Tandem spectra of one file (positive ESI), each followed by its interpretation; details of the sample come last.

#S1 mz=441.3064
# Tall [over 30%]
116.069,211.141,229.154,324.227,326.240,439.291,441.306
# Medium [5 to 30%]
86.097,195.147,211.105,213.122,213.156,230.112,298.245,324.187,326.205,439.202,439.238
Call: Likely formula C22H40N4O5 ([M+H]+, ion C22H41N4O5+). Estimated probability 0.93. RT 2.7 min.
Fragment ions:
86.097 = C5H12N+
116.069 = C5H10NO2+
195.147 = C11H19N2O+
211.105 = C10H15N2O3+
213.122 = C10H17N2O3+
229.154 = C11H21N2O3+
230.112 = C9H16N3O4+
298.245 = C16H32N3O2+
324.187 = C16H26N3O4+
324.227 = C17H30N3O3+
326.205 = C16H28N3O4+
326.240 = C17H32N3O3+
441.306 = C22H41N4O5+ precursor

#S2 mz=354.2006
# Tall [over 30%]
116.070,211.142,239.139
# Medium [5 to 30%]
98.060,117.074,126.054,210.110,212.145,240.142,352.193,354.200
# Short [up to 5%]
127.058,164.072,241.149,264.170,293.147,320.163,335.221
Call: Likely formula C17H27N3O5 ([M+H]+, ion C17H28N3O5+). Likely class: Carboxylic acids and derivatives. Estimated probability 0.95. RT 2.8 min.
Fragment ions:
98.060 = C5H8NO+
116.070 = C5H10NO2+
126.054 = C6H8NO2+
210.110 = C11H16NO3+
211.142 = C11H19N2O2+
239.139 = C12H19N2O3+
Ranked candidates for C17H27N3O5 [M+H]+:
CCC(C)C(NC(=O)C1CCCN1C=O)C(=O)N1CCCC1C(=O)O (in silico): 12%
CC(C)CC(NC(=O)C1CCCN1C=O)C(=O)N1CCCC1C(=O)O (in silico): 6%
other: 82%

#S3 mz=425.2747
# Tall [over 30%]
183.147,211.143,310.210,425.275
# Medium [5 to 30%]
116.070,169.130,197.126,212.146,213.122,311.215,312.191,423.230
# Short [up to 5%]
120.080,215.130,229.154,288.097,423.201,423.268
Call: Likely formula C21H36N4O5 ([M+H]+, ion C21H37N4O5+). Estimated probability 0.97. RT 2.8 min.
Fragment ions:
116.070 = C5H10NO2+
120.080 = C8H10N+
183.147 = C10H19N2O+
197.126 = C10H17N2O2+
211.143 = C11H19N2O2+
213.122 = C10H17N2O3+
229.154 = C11H21N2O3+
310.210 = C16H28N3O3+
425.275 = C21H37N4O5+ precursor
Ranked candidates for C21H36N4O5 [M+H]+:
CC(C)CC(N)C(=O)N1CCCC1C(=O)NC(C(=O)N1CCCC1C(=O)O)C(C)C (in silico): 7%
CCC(C)C(N)C(=O)N1CCCC1C(=O)NC(C(=O)N1CCCC1C(=O)O)C(C)C (in silico): 5%
other: 88%

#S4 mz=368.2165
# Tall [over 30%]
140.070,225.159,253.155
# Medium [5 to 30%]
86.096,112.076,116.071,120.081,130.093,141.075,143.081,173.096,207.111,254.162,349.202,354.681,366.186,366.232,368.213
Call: Likely formula C18H29N3O5 ([M+H]+, ion C18H30N3O5+). Likely class: Polypeptides. Estimated probability 0.94. RT 2.8 min.
Fragment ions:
86.096 = C5H12N+
112.076 = C6H10NO+
116.071 = C5H10NO2+
120.081 = C8H10N+
140.070 = C7H10NO2+
143.081 = C6H11N2O2+
173.096 = C12H13O+
207.111 = C11H15N2O2+
225.159 = C12H21N2O2+
253.155 = C13H21N2O3+
368.213 = C18H30N3O5+ precursor
Ranked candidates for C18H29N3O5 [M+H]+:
CCC(C)C(NC(=O)C1CCCN1C(C)=O)C(=O)N1CCCC1C(=O)O (in silico): 9%
CC(=O)N1CCCC1C(=O)NC(CC(C)C)C(=O)N1CCCC1C(=O)O (in silico): 8%
other: 83%

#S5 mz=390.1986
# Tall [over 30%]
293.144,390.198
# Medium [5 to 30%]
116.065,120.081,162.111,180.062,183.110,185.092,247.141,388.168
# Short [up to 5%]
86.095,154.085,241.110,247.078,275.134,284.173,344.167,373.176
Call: Likely formula C18H29N3O5 ([M+Na]+, ion C18H29N3NaO5+). Likely class: Polypeptides. Another ion of the same compound would help confirm this. Estimated probability 0.93. RT 2.8 min.
Fragment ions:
86.095 = C5H12N+
120.081 = C8H10N+
154.085 = C8H12NO2+
162.111 = C7H16NO3+
183.110 = C7H16N2NaO2+
275.134 = C13H20N2NaO3+
293.144 = C13H22N2NaO4+ (C5H7NO lost)
390.198 = C18H29N3NaO5+ precursor

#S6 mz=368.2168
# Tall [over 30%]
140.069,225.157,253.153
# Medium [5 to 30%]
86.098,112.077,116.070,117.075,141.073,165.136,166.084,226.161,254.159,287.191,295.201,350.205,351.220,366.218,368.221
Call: Likely formula C18H29N3O5 ([M+H]+, ion C18H30N3O5+). Likely class: Polypeptides. Estimated probability 0.95. RT 2.8 min.
Fragment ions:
112.077 = C6H10NO+
116.070 = C5H10NO2+
140.069 = C7H10NO2+
166.084 = C9H12NO2+
225.157 = C12H21N2O2+
253.153 = C13H21N2O3+
295.201 = C16H27N2O3+ (C2H3NO2 lost)
350.205 = C18H28N3O4+ (H2O lost)
Ranked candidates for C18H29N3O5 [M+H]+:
CCC(C)C(NC(=O)C1CCCN1C(C)=O)C(=O)N1CCCC1C(=O)O (in silico): 9%
CC(=O)N1CCCC1C(=O)NC(CC(C)C)C(=O)N1CCCC1C(=O)O (in silico): 8%
other: 83%

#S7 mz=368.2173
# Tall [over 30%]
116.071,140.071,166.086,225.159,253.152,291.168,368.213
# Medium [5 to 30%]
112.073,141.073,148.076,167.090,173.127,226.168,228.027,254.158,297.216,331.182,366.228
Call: Likely formula C18H29N3O5 ([M+H]+, ion C18H30N3O5+). Likely class: Polypeptides. Estimated probability 0.92. RT 2.8 min.
Fragment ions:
116.071 = C5H10NO2+
140.071 = C7H10NO2+
148.076 = C9H10NO+
166.086 = C9H12NO2+
173.127 = C8H17N2O2+
225.159 = C12H21N2O2+
253.152 = C13H21N2O3+
291.168 = C16H23N2O3+ (C2H7NO2 lost)
297.216 = C16H29N2O3+ (C2HNO2 lost)
368.213 = C18H30N3O5+ precursor
Ranked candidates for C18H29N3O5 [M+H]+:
CCC(C)C(NC(=O)C1CCCN1C(C)=O)C(=O)N1CCCC1C(=O)O (in silico): 9%
CC(=O)N1CCCC1C(=O)NC(CC(C)C)C(=O)N1CCCC1C(=O)O (in silico): 5%
other: 86%

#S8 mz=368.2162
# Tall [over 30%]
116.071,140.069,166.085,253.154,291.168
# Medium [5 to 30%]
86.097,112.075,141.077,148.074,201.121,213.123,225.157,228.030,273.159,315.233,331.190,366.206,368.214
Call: Likely formula C18H29N3O5 ([M+H]+, ion C18H30N3O5+). Likely class: Polypeptides. Estimated probability 0.91. RT 2.9 min.
Fragment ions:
86.097 = C5H12N+
112.075 = C6H10NO+
116.071 = C5H10NO2+
140.069 = C7H10NO2+
148.074 = C9H10NO+
166.085 = C9H12NO2+
201.121 = C9H17N2O3+
213.123 = C10H17N2O3+
225.157 = C12H21N2O2+
253.154 = C13H21N2O3+
273.159 = C16H21N2O2+ (C2H9NO3 lost)
291.168 = C16H23N2O3+ (C2H7NO2 lost)
368.214 = C18H30N3O5+ precursor
Ranked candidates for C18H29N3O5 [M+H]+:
CCC(C)C(NC(=O)C1CCCN1C(C)=O)C(=O)N1CCCC1C(=O)O (in silico): 9%
CC(=O)N1CCCC1C(=O)NC(CC(C)C)C(=O)N1CCCC1C(=O)O (in silico): 5%
other: 86%

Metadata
Organism or sample type: Mus musculus
Mass spectrometer: maXis
Study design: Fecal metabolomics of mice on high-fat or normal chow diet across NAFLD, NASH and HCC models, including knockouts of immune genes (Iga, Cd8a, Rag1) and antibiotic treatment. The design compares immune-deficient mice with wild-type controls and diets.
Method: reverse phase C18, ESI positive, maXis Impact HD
Time: 5 months
Health: FVB, NASH driven HCC, no IgA
Material: feces
Extract: ethanol-water (9:1)
Antibiotics: none
Strain: FVB
Genotype: Iga knockout
Treatment: high-fat diet
Project: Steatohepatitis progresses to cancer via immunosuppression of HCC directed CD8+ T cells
